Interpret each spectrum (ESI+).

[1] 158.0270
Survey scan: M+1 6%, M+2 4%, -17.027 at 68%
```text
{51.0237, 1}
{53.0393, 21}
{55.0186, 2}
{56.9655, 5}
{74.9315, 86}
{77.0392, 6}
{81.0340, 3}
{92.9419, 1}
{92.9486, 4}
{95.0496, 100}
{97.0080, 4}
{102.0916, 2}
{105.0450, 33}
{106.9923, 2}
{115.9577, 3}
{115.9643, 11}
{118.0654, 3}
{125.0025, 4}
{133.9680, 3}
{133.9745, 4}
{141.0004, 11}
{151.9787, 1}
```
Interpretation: Composition C6H8NO2S+; not identified further. Likely class: Benzene and substituted derivatives. Confidence 1.00. RT 758 s. Energy setting: 50.

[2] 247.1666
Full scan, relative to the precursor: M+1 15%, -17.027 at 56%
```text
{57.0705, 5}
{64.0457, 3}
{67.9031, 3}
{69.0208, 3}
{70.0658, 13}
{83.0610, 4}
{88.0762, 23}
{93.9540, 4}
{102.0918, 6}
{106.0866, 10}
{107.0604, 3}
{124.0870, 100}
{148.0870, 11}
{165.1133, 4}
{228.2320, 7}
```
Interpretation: Composition C12H19N6+; not identified further. Confidence 0.97. RT 782 s. Energy setting: 50.

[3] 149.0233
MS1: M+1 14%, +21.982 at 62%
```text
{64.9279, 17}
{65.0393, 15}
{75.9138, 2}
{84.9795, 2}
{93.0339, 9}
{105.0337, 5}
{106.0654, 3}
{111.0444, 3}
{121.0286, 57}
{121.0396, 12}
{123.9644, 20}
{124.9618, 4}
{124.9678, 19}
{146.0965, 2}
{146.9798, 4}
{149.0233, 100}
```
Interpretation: Composition C8H5O3+; not identified further. Confidence 0.99. RT 756 s. Energy setting: 50.

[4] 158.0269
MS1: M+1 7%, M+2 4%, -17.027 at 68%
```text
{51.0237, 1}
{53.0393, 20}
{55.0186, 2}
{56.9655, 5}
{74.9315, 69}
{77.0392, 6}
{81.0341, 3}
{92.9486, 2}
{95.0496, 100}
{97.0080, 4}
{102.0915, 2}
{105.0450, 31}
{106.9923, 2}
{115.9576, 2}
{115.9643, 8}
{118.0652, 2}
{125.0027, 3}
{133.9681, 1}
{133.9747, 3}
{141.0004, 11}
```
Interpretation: Composition C6H8NO2S+; not identified further. Likely class: Benzene and substituted derivatives. Confidence 1.00. RT 748 s. Energy setting: 50.

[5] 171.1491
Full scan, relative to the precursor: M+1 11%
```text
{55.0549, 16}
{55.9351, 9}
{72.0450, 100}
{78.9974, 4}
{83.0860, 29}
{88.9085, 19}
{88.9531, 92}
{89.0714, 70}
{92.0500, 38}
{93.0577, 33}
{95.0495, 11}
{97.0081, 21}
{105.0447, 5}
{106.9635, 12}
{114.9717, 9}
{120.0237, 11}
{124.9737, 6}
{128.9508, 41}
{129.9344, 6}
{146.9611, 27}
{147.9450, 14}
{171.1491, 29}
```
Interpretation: C9H19N2O+; most likely C9H18N2O as [M+H]+. No structure assigned. Confidence 0.96. RT 802 s. Energy setting: 50.
Structure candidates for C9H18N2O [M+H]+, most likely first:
  3-Cyclohexyl-1,1-dimethylurea, CN(C)C(=O)NC1CCCCC1: 10%
  other: 90%

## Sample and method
Instrument: Thermo Q Exactive HF hybrid Orbitrap
Sample: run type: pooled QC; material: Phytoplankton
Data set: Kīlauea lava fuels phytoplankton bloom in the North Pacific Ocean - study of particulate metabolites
